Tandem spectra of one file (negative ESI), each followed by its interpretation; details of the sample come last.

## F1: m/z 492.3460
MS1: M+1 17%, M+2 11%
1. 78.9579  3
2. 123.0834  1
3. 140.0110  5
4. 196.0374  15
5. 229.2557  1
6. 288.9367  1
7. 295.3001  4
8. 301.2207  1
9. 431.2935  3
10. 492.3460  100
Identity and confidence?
Ion formula C25H51NO6P-; adduct and structure open. Likely class: Glycerophospholipids. (p = 0.98). Retention time: 4.9 min. CE 25.

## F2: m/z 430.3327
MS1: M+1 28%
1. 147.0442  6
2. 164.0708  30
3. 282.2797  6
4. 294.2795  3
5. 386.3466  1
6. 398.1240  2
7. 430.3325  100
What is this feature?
Fragments: 294.2795 C19H36NO-, 282.2797 C18H36NO-, 164.0708 C9H10NO2-, 147.0442 C9H7O2-. Ion formula C27H44NO3-; adduct and structure open. Likely class: Carboxylic acids and derivatives. (p = 1.00). Retention time: 5.0 min. CE 25.

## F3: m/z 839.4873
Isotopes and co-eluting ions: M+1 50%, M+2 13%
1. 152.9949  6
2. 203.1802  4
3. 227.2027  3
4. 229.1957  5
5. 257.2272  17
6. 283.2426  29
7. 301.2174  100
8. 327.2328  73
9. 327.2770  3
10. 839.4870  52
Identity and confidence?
PG 20:5_22:6, C48H73O10P, [M-H]-; phosphatidylglycerol (or its isomer BMP) by its class-specific fragments. Retention time: 5.1 min. CE 25.

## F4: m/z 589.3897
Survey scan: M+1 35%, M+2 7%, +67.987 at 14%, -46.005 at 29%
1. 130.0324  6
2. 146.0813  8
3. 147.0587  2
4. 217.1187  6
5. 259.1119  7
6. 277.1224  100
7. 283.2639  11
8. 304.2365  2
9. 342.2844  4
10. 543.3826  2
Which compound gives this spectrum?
Ion formula C30H57N2O7S-; adduct and structure open. Likely class: Fatty Acyls. (p = 0.98). Retention time: 5.1 min. CE 25.

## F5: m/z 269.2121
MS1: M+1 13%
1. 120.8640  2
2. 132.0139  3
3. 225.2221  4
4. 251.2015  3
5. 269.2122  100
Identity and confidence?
Peaks explained: 251.2015 C16H27O2-, 225.2221 C15H29O-. Ion formula C16H29O3-; adduct and structure open. (p = 0.96). Retention time: 5.4 min. CE 25.

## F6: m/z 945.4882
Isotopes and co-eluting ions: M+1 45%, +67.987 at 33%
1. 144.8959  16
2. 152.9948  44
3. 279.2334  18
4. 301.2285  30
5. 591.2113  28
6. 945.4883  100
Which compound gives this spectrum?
[M+Na-2H]- of C45H82O15P2: DLCL 36:4, CCCCCC=CC=CCCCCCCCCC(=O)OCC(O)COP(=O)(O)OCC(O)COP(=O)(O)OCC(O)COC(=O)CCCCCCCCC=CC=CCCCCC, or an isomer much like it. Likely class: Glycerophospholipids. Another ion of the same compound would help confirm this. (p = 0.90). Retention time: 5.4 min. CE 25.

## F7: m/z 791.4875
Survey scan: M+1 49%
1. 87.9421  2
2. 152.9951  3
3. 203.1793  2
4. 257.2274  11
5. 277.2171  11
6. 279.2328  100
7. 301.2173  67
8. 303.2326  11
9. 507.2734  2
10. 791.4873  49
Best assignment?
Level 3: PG 18:2_20:5 | C44H73O10P | [M-H]-. Retention time: 5.6 min. CE 25.

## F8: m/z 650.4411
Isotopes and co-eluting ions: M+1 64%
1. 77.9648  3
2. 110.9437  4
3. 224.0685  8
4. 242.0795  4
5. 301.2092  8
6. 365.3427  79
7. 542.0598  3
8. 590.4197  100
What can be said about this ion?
[M+HCOO]- of LPC 24:1, C32H64NO7P (rule-based lipid annotation). Retention time: 5.6 min. CE 25.

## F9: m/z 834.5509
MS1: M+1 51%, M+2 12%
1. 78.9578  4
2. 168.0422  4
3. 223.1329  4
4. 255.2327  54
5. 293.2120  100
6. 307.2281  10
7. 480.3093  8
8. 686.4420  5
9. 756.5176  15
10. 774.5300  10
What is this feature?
Peaks explained: 307.2281 C19H31O3-, 293.2120 C18H29O3-, 255.2327 C16H31O2-. C42H80NO10P, [M+HCOO]-: PC 34:2;O2 or an isomer (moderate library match). (phosphatidylcholine). Retention time: 5.6 min. CE 25.

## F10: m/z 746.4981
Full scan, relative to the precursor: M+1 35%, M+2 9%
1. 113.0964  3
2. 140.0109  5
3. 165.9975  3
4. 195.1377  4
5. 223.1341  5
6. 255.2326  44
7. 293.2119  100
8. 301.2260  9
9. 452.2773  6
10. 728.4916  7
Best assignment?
[M-H]- of PE 34:2;O2, C39H74NO10P. (p = 0.98). Retention time: 5.8 min. CE 25.

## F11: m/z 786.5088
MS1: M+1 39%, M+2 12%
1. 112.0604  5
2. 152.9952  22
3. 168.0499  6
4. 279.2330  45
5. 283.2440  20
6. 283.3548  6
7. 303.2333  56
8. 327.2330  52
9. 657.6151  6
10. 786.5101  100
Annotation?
Fragment formulas: 327.2330 C22H31O2-, 303.2333 C20H31O2-, 279.2330 C18H31O2-, 152.9952 C3H6O5P-. Likely formula C45H74NO8P ([M-H]-, ion C45H73NO8P-). Likely class: Glycerophospholipids. (p = 0.98). Retention time: 5.8 min. CE 25.

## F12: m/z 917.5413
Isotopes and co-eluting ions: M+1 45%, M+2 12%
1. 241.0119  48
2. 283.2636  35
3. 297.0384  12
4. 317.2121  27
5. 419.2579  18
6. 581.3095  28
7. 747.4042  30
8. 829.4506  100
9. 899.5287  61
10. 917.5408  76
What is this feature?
Fragment formulas: 899.5287 C47H80O14P-, 829.4506 C42H70O14P-, 581.3095 C27H50O11P-, 317.2121 C20H29O3-, 283.2636 C18H35O2-, 241.0119 C6H10O8P-. [M-H]- of PI 38:4;O2, C47H83O15P. (p = 0.93). Retention time: 5.8 min. CE 25.

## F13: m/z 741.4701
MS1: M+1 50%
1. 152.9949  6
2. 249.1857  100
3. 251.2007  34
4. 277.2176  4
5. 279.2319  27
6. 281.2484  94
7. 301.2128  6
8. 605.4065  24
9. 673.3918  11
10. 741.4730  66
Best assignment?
Assigned ions: 281.2484 C18H33O2-, 249.1857 C16H25O2-. Fragments are those of a phosphatidylglycerol (or its isomer BMP). Mass fits PG 16:3_18:1, C40H71O10P, as [M-H]-. Retention time: 5.9 min. CE 25.

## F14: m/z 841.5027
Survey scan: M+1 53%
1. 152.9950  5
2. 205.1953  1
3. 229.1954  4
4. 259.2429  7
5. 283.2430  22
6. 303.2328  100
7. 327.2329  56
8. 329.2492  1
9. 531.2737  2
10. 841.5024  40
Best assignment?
Fragments are those of a phosphatidylglycerol (or its isomer BMP). Mass fits PG 20:4_22:6, C48H75O10P, as [M-H]-. Retention time: 5.9 min. CE 25.

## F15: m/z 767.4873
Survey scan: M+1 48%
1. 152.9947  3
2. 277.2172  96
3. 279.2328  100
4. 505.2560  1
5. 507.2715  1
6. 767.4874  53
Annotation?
Fragments: 279.2328 C18H31O2-, 277.2172 C18H29O2-. Head-group and chain ions give phosphatidylglycerol (or its isomer BMP): PG 18:2_18:3, C42H73O10P, [M-H]-. Chain lengths come from the fragments; sn-positions and double-bond positions are open. Retention time: 5.9 min. CE 25.

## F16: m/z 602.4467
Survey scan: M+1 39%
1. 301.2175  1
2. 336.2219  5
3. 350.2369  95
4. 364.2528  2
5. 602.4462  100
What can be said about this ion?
Peaks explained: 350.2369 C17H36NO4S-, 336.2219 C16H34NO4S-. Likely formula C33H65NO6S ([M-H]-, ion C33H64NO6S-). Likely class: Fatty Acyls. (p = 0.93). Retention time: 5.9 min. CE 25.

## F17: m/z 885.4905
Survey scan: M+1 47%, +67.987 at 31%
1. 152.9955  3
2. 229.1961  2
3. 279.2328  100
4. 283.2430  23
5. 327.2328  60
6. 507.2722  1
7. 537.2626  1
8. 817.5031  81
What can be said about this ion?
Best ion formula, uncertain: C47H75NaO12P-. Retention time: 6.0 min. CE 25.

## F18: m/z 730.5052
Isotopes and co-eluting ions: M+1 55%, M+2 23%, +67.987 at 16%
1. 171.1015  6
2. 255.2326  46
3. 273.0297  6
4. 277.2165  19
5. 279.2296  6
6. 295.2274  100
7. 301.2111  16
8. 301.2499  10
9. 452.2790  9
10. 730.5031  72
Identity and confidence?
[M-H]- of PE 34:2;O, C39H74NO9P. (p = 0.97). Retention time: 6.1 min. CE 25.

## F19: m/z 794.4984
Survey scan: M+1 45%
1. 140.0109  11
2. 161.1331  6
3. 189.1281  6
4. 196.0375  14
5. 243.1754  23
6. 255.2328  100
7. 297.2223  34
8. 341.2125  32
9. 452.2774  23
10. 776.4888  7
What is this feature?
Fragment formulas: 452.2774 C21H43NO7P-, 341.2125 C22H29O3-, 297.2223 C21H29O-, 255.2328 C16H31O2-. Tentative: PE 38:6;O2 (C43H74NO10P, [M-H]-). Compound class: phosphatidylethanolamine. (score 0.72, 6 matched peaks). Retention time: 6.2 min. CE 25.

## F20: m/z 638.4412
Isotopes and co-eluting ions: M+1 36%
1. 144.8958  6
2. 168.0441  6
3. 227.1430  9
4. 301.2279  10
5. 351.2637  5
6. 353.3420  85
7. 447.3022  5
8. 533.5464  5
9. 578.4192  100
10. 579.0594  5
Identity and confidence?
Fragment formulas: 578.4192 C30H61NO7P-, 353.3420 C23H45O2-, 227.1430 C16H19O-. lysophosphatidylcholine; LPC 23:0; C31H64NO7P; [M+HCOO]-. Branching and the place of the chain on the backbone are not determined. Retention time: 6.3 min. CE 25.

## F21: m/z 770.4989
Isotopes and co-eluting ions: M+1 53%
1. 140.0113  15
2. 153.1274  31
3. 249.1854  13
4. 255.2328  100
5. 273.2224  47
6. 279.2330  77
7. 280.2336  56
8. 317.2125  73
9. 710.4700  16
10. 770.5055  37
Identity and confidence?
Likely formula C41H74NO10P ([M-H]-, ion C41H73NO10P-). Likely class: Glycerophospholipids. (p = 0.90). Retention time: 6.3 min. CE 25.

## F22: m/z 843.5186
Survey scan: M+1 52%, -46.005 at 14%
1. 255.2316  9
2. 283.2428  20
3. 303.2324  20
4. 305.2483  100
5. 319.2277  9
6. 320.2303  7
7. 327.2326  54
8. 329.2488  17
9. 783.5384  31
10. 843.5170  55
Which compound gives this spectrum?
Lipid: PG 20:3_22:6 (C48H77O10P, [M-H]-). Retention time: 6.3 min. CE 25.

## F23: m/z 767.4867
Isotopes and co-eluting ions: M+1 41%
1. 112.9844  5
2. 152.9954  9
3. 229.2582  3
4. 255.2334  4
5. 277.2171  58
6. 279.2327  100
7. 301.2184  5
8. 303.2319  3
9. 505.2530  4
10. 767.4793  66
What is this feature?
Fragments are those of a phosphatidylglycerol (or its isomer BMP). Mass fits PG 18:2_18:3, C42H73O10P, as [M-H]-. Chain lengths come from the fragments; sn-positions and double-bond positions are open. Retention time: 6.3 min. CE 25.

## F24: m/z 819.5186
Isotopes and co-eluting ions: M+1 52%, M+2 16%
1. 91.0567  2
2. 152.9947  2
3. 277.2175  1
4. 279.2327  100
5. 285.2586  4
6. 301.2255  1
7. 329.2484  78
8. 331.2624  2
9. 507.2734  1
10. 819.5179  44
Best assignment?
Fragment formulas: 329.2484 C22H33O2-, 285.2586 C21H33-, 279.2327 C18H31O2-. Head-group and chain ions give phosphatidylglycerol (or its isomer BMP): PG 18:2_22:5, C46H77O10P, [M-H]-. Retention time: 6.4 min. CE 25.

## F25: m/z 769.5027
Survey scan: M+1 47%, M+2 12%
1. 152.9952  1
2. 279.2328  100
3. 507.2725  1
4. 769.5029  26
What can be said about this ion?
Likely formula C42H75O10P ([M-H]-, ion C42H74O10P-). (p = 1.00). Retention time: 6.5 min. CE 25.

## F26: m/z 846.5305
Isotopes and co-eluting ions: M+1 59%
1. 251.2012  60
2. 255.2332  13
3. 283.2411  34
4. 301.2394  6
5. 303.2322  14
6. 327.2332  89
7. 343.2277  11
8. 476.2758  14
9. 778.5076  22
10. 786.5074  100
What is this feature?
phosphatidylcholine; PC 16:2_22:6; C46H76NO8P; [M+HCOO]-. Retention time: 6.5 min. CE 25.

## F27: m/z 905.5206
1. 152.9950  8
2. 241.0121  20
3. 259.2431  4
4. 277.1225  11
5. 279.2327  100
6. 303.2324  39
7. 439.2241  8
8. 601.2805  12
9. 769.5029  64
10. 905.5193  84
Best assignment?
Peaks explained: 769.5029 C42H74O10P-, 303.2324 C20H31O2-, 279.2327 C18H31O2-, 241.0121 C6H10O8P-. Likely formula C49H79O13P ([M-H]-, ion C49H78O13P-). Likely class: Glycerophospholipids. (p = 0.95). Retention time: 6.5 min. CE 25.

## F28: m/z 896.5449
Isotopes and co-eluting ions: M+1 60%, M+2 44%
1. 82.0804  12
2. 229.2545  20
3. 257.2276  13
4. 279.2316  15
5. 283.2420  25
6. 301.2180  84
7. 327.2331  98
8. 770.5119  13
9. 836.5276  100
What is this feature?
Fragment formulas: 770.5119 C45H73NO7P-, 327.2331 C22H31O2-, 301.2180 C20H29O2-, 283.2420 C21H31-, 257.2276 C19H29-, 229.2545 C15H33O-. Head-group and chain ions give phosphatidylcholine: PC 20:5_22:6, C50H78NO8P, [M+HCOO]-. Retention time: 6.5 min. CE 25.

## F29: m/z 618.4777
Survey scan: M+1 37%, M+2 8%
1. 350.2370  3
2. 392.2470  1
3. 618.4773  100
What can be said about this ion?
Likely formula C34H69NO6S ([M-H]-, ion C34H68NO6S-). Likely class: Fatty Acyls. (p = 0.99). Retention time: 6.6 min. CE 25.
Structure candidates for C34H69NO6S [M-H]-, most likely first: Sulfobacin A, CC(C)CCCCCCCCCCCC(O)CC(=O)NC(CS(=O)(=O)O)C(O)CCCCCCCCCCCC(C)C, p=0.39; not listed, p=0.61

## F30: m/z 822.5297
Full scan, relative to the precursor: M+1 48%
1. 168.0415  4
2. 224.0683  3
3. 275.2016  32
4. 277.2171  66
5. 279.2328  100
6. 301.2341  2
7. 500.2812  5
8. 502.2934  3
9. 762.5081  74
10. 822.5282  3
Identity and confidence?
Lipid: PC 36:6 (C44H76NO8P, [M+HCOO]-). Retention time: 6.6 min. CE 25.

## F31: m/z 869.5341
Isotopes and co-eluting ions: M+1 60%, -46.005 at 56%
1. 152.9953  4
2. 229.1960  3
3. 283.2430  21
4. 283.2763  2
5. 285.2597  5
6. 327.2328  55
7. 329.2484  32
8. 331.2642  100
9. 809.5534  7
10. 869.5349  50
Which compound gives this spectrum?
phosphatidylglycerol (or its isomer BMP); PG 44:10; C50H79O10P; [M-H]-. Only the total of carbons and double bonds is known. Retention time: 6.6 min. CE 25.

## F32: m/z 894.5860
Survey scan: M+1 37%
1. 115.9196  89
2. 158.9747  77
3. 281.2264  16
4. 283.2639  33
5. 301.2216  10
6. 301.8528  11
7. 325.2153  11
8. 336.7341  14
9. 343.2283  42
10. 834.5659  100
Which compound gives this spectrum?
Peaks explained: 834.5659 C47H81NO9P-, 343.2283 C22H31O3-. [M+HCOO]- of PC 40:6;O, C48H84NO9P. (p = 0.91). Retention time: 6.7 min. CE 25.

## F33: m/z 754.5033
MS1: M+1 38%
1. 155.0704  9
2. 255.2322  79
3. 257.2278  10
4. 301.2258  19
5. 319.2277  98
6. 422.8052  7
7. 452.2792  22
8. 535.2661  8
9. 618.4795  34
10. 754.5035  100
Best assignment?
Likely formula C41H74NO9P ([M-H]-, ion C41H73NO9P-). Likely class: Glycerophospholipids. (p = 0.97). Retention time: 6.7 min. CE 25.

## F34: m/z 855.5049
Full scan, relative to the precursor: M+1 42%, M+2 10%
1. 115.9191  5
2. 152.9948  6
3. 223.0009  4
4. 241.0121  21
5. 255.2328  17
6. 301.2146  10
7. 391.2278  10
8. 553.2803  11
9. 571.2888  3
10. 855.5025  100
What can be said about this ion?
Ion formula C45H76O13P-; adduct and structure open. Likely class: Glycerophospholipids. (p = 0.96). Retention time: 6.7 min. CE 25.

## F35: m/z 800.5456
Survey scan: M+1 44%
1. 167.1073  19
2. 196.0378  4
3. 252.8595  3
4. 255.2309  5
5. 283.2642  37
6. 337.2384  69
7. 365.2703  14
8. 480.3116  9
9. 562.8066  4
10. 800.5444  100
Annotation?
Likely formula C43H80NO10P ([M-H]-, ion C43H79NO10P-). Likely class: Glycerophospholipids. (p = 0.94). Retention time: 6.7 min. CE 25.

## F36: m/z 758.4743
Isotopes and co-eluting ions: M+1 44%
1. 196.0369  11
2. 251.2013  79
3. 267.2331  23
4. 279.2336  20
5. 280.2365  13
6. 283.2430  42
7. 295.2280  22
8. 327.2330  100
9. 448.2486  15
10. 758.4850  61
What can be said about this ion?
Main product ions: 327.2330 C22H31O2-, 251.2013 C16H27O2-. Fragments are those of a phosphatidylethanolamine. Mass fits PE 16:2_22:6, C43H70NO8P, as [M-H]-. Retention time: 6.8 min. CE 25.

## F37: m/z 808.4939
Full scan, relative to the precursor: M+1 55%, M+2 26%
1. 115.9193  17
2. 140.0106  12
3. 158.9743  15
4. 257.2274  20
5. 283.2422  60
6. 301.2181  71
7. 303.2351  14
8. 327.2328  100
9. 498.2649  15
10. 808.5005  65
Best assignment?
Fragments are those of a phosphatidylethanolamine. Mass fits PE 20:5_22:6, C47H72NO8P, as [M-H]-. Retention time: 6.8 min. CE 25.

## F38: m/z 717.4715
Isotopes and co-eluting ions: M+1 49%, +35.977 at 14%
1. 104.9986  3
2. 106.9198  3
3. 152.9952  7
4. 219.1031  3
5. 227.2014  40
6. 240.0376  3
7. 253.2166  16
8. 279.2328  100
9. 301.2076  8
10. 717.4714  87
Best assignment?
Lipid: PG 32:2 (C38H71O10P, [M-H]-). Retention time: 6.8 min. CE 25.

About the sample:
Organism: Mus musculus
Mass spectrometer: Thermo Q Exactive Plus Orbitrap
Study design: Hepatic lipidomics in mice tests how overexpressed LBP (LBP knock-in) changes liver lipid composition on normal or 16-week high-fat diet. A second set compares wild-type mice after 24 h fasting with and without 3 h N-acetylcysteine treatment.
Material: liver
Genotype: wild type
Method: negative mode, reversed phase C18
Treatment: 24 h fasting, no NAC
Study: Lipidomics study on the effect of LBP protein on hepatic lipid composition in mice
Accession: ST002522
